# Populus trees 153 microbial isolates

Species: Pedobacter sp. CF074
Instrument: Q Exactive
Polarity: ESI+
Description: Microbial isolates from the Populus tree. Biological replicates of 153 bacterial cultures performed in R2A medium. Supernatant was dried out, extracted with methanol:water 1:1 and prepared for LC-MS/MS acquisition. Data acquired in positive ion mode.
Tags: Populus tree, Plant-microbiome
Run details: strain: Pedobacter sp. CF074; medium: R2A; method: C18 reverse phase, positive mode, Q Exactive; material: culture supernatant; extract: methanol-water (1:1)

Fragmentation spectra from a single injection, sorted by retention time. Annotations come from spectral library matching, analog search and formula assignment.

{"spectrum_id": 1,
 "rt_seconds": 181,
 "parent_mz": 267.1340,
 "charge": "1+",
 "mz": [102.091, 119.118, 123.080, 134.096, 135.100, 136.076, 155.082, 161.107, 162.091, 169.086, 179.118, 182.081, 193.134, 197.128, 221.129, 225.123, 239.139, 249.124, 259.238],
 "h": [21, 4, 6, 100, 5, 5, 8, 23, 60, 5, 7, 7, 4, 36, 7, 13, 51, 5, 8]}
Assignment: Likely formula C13H18N2O4 ([M+H]+, ion C13H19N2O4+).
Possible structures for C13H18N2O4 [M+H]+ (probability): CC(=O)NC(CCCCn1cccc1C=O)C(=O)O (in silico) (0.19); something else (0.81)
Assigned peaks: m/z 102.091 C5H12NO+; m/z 119.118 C5H15N2O+; m/z 123.080 C8H11O+; m/z 134.096 C9H12N+; m/z 136.076 C8H10NO+; m/z 155.082 C7H11N2O2+; m/z 161.107 C10H13N2+; m/z 162.091 C10H12NO+; m/z 169.086 C9H13O3+ (loss of C4H6N2O); m/z 179.118 C10H15N2O+ (loss of C3H4O3); m/z 182.081 C9H12NO3+ (loss of C4H7NO); m/z 193.134 C11H17N2O+ (loss of C2H2O3); m/z 197.128 C10H17N2O2+ (loss of C3H2O2); m/z 221.129 C12H17N2O2+ (loss of CH2O2); m/z 225.123 C11H17N2O3+ (loss of C2H2O); m/z 239.139 C12H19N2O3+ (loss of CO); m/z 249.124 C13H17N2O3+ (loss of H2O)

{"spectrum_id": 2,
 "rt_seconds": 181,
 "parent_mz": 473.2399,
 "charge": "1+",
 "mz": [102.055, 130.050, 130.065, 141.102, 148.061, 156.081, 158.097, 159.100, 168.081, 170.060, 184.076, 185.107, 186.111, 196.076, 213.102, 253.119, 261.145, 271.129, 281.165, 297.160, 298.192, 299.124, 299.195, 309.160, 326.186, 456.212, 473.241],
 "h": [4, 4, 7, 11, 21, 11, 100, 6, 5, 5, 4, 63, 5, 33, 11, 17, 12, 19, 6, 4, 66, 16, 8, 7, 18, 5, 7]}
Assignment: Likely formula C24H32N4O6 ([M+H]+, ion C24H33N4O6+).
Assigned peaks: m/z 102.055 C4H8NO2+; m/z 130.050 C5H8NO3+; m/z 130.065 C9H8N+; m/z 141.102 C7H13N2O+; m/z 148.061 C5H10NO4+; m/z 156.081 C11H10N+; m/z 158.097 C11H12N+; m/z 168.081 C12H10N+; m/z 170.060 C11H8NO+; m/z 184.076 C12H10NO+; m/z 185.107 C12H13N2+; m/z 196.076 C13H10NO+; m/z 213.102 C13H13N2O+; m/z 253.119 C12H17N2O4+; m/z 261.145 C11H21N2O5+; m/z 271.129 C12H19N2O5+; m/z 281.165 C18H21N2O+; m/z 297.160 C18H21N2O2+; m/z 298.192 C18H24N3O+; m/z 299.124 C13H19N2O6+; m/z 309.160 C19H21N2O2+; m/z 326.186 C19H24N3O2+; m/z 456.212 C24H30N3O6+ (loss of NH3); m/z 473.241 C24H33N4O6+ (precursor)

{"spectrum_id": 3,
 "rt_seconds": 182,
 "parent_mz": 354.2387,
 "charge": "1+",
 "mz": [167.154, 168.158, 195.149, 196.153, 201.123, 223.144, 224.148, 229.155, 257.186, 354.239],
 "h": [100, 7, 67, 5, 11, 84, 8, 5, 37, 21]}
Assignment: Likely formula C18H31N3O4 ([M+H]+, ion C18H32N3O4+).
Assigned peaks: m/z 167.154 C10H19N2+; m/z 195.149 C11H19N2O+; m/z 201.123 C9H17N2O3+; m/z 223.144 C12H19N2O2+; m/z 229.155 C11H21N2O3+; m/z 257.186 C13H25N2O3+ (loss of C5H7NO); m/z 354.239 C18H32N3O4+ (precursor)

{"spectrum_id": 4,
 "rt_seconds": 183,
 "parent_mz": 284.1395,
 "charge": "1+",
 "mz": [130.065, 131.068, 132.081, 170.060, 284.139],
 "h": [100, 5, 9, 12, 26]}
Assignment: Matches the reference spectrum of cyclo(L-Trp-L-Pro). Formula C16H17N3O2, ion [M+H]+, structure [nH]1cc(CC2NC(=O)C3CCCN3C2=O)c2ccccc12. (Organic acids and derivatives > Carboxylic acids and derivatives).
Assigned peaks: m/z 130.065 C9H8N+ indolylmethyl (quinolinium); m/z 132.081 C9H10N+ from *Cc1c[nH]c2ccccc12; m/z 170.060 C11H8NO+; m/z 284.139 C16H18N3O2+ (precursor)

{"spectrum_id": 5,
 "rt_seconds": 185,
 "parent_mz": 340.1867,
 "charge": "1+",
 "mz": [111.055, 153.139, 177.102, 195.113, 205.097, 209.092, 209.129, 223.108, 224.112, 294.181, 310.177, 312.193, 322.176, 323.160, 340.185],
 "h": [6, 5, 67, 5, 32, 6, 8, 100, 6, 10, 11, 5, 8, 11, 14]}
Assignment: Likely formula C16H25N3O5 ([M+H]+, ion C16H26N3O5+).
Assigned peaks: m/z 111.055 C5H7N2O+; m/z 153.139 C9H17N2+; m/z 177.102 C10H13N2O+; m/z 195.113 C10H15N2O2+; m/z 205.097 C11H13N2O2+; m/z 209.092 C10H13N2O3+; m/z 209.129 C11H17N2O2+; m/z 223.108 C11H15N2O3+; m/z 294.181 C15H24N3O3+ (loss of CH2O2); m/z 310.177 C15H24N3O4+ (loss of CH2O); m/z 312.193 C15H26N3O4+ (loss of CO); m/z 322.176 C16H24N3O4+ (loss of H2O); m/z 323.160 C16H23N2O5+ (loss of NH3); m/z 340.185 C16H26N3O5+ (precursor)

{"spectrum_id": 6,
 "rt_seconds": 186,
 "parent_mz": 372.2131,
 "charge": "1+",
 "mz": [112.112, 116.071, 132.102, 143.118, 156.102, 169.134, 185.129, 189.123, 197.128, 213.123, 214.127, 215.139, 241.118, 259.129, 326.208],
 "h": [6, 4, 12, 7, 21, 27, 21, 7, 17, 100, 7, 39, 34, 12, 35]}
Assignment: Likely formula C17H29N3O6 ([M+H]+, ion C17H30N3O6+). Class: Carboxylic acids and derivatives.
Assigned peaks: m/z 112.112 C7H14N+; m/z 116.071 C5H10NO2+; m/z 132.102 C6H14NO2+; m/z 143.118 C7H15N2O+; m/z 156.102 C8H14NO2+; m/z 169.134 C9H17N2O+; m/z 185.129 C9H17N2O2+; m/z 189.123 C8H17N2O3+; m/z 197.128 C10H17N2O2+; m/z 213.123 C10H17N2O3+; m/z 215.139 C10H19N2O3+; m/z 241.118 C11H17N2O4+; m/z 259.129 C11H19N2O5+; m/z 326.208 C16H28N3O4+ (loss of CH2O2)

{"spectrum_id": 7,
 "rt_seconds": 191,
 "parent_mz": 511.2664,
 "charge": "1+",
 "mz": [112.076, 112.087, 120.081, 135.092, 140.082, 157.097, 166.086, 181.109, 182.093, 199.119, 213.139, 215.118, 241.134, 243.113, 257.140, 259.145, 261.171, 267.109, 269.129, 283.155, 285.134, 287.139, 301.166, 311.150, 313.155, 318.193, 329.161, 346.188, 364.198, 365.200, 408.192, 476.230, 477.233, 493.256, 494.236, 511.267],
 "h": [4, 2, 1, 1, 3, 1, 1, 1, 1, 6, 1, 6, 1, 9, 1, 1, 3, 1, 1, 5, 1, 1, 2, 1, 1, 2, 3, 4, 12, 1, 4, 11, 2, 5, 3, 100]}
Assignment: Likely formula C26H34N6O5 ([M+H]+, ion C26H35N6O5+). Class: Polypeptides.
Assigned peaks: m/z 112.076 C6H10NO+; m/z 112.087 C5H10N3+; m/z 120.081 C8H10N+; m/z 135.092 C8H11N2+; m/z 140.082 C6H10N3O+; m/z 157.097 C7H13N2O2+; m/z 166.086 C9H12NO2+; m/z 181.109 C8H13N4O+; m/z 182.093 C8H12N3O2+; m/z 199.119 C8H15N4O2+; m/z 213.139 C14H17N2+; m/z 215.118 C13H15N2O+; m/z 241.134 C15H17N2O+; m/z 243.113 C14H15N2O2+; m/z 257.140 C14H17N4O+; m/z 259.145 C15H19N2O2+; m/z 261.171 C14H21N4O+; m/z 267.109 C11H15N4O4+; m/z 269.129 C16H17N2O2+; m/z 283.155 C16H19N4O+; m/z 285.134 C15H17N4O2+; m/z 287.139 C16H19N2O3+; m/z 301.166 C16H21N4O2+; m/z 311.150 C17H19N4O2+; m/z 313.155 C18H21N2O3+; m/z 318.193 C16H24N5O2+; m/z 329.161 C17H21N4O3+; m/z 346.188 C17H24N5O3+; m/z 364.198 C17H26N5O4+; m/z 408.192 C23H26N3O4+; m/z 476.230 C26H30N5O4+ (loss of H2O + NH3); m/z 493.256 C26H33N6O4+ (loss of H2O); m/z 511.267 C26H35N6O5+ (precursor)

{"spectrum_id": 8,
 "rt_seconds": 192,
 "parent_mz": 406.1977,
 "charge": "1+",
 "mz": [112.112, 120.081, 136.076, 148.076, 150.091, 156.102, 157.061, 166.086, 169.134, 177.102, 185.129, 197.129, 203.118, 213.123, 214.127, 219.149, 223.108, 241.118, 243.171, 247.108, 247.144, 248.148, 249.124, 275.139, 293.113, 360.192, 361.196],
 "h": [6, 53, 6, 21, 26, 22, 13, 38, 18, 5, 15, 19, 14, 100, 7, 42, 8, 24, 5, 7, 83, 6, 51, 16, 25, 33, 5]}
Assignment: Likely formula C20H27N3O6 ([M+H]+, ion C20H28N3O6+).
Assigned peaks: m/z 112.112 C7H14N+; m/z 120.081 C8H10N+; m/z 136.076 C8H10NO+; m/z 148.076 C9H10NO+; m/z 150.091 C9H12NO+; m/z 156.102 C8H14NO2+; m/z 157.061 C6H9N2O3+; m/z 166.086 C9H12NO2+; m/z 169.134 C9H17N2O+; m/z 177.102 C10H13N2O+; m/z 185.129 C9H17N2O2+; m/z 197.129 C10H17N2O2+; m/z 203.118 C12H15N2O+; m/z 213.123 C10H17N2O3+; m/z 219.149 C13H19N2O+; m/z 223.108 C11H15N2O3+; m/z 241.118 C11H17N2O4+; m/z 243.171 C12H23N2O3+; m/z 247.108 C13H15N2O3+; m/z 247.144 C14H19N2O2+; m/z 249.124 C13H17N2O3+; m/z 275.139 C15H19N2O3+; m/z 293.113 C14H17N2O5+; m/z 360.192 C19H26N3O4+ (loss of CH2O2)

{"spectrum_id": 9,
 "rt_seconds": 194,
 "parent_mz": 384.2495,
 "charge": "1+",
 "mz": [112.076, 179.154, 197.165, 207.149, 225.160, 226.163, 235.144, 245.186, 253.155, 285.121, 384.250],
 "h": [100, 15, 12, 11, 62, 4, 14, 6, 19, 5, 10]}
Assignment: Likely formula C19H33N3O5 ([M+H]+, ion C19H34N3O5+).
Assigned peaks: m/z 112.076 C6H10NO+; m/z 179.154 C11H19N2+; m/z 197.165 C11H21N2O+; m/z 207.149 C12H19N2O+; m/z 225.160 C12H21N2O2+; m/z 235.144 C13H19N2O2+; m/z 245.186 C12H25N2O3+; m/z 253.155 C13H21N2O3+; m/z 384.250 C19H34N3O5+ (precursor)

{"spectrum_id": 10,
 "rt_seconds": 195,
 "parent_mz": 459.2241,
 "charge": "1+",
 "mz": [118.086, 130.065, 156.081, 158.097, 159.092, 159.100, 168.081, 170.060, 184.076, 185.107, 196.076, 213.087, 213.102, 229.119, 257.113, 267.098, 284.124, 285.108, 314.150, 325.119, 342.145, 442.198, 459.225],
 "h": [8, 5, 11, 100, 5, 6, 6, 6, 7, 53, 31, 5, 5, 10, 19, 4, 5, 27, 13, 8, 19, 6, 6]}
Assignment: Likely formula C23H30N4O6 ([M+H]+, ion C23H31N4O6+). Class: Carboxylic acids and derivatives.
Assigned peaks: m/z 118.086 C5H12NO2+; m/z 130.065 C9H8N+; m/z 156.081 C11H10N+; m/z 158.097 C11H12N+; m/z 159.092 C10H11N2+; m/z 168.081 C12H10N+; m/z 170.060 C11H8NO+; m/z 184.076 C12H10NO+; m/z 185.107 C12H13N2+; m/z 196.076 C13H10NO+; m/z 213.087 C9H13N2O4+; m/z 213.102 C13H13N2O+; m/z 229.119 C10H17N2O4+; m/z 257.113 C11H17N2O5+; m/z 267.098 C12H15N2O5+; m/z 284.124 C12H18N3O5+; m/z 285.108 C12H17N2O6+; m/z 314.150 C17H20N3O3+; m/z 325.119 C18H17N2O4+; m/z 342.145 C18H20N3O4+; m/z 442.198 C23H28N3O6+ (loss of NH3); m/z 459.225 C23H31N4O6+ (precursor)

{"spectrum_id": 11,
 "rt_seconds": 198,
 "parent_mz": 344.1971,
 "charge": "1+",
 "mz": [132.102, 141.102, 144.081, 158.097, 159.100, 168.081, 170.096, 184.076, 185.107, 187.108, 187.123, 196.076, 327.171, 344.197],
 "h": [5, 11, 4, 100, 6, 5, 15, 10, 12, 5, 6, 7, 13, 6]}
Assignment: Likely formula C19H25N3O3 ([M+H]+, ion C19H26N3O3+). Class: Carboxylic acids and derivatives.
Possible structures for C19H25N3O3 [M+H]+ (probability): CCC(C)C(NC(=O)C1Cc2c([nH]c3ccccc23)C(C)N1)C(=O)O (in silico) (0.11); CC(C)CC(NC(=O)C1Cc2c([nH]c3ccccc23)C(C)N1)C(=O)O (in silico) (0.03); something else (0.86)
Assigned peaks: m/z 132.102 C6H14NO2+; m/z 141.102 C7H13N2O+; m/z 144.081 C10H10N+; m/z 158.097 C11H12N+; m/z 168.081 C12H10N+; m/z 170.096 C12H12N+; m/z 184.076 C12H10NO+; m/z 185.107 C12H13N2+; m/z 187.108 C8H15N2O3+; m/z 187.123 C12H15N2+; m/z 196.076 C13H10NO+; m/z 327.171 C19H23N2O3+ (loss of NH3); m/z 344.197 C19H26N3O3+ (precursor)

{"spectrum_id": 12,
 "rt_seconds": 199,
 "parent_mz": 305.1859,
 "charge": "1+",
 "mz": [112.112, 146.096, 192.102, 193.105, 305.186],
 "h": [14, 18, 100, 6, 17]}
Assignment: Likely formula C17H24N2O3 ([M+H]+, ion C17H25N2O3+). Class: Carboxylic acids and derivatives.
Assigned peaks: m/z 112.112 C7H14N+; m/z 146.096 C10H12N+; m/z 192.102 C11H14NO2+; m/z 305.186 C17H25N2O3+ (precursor)
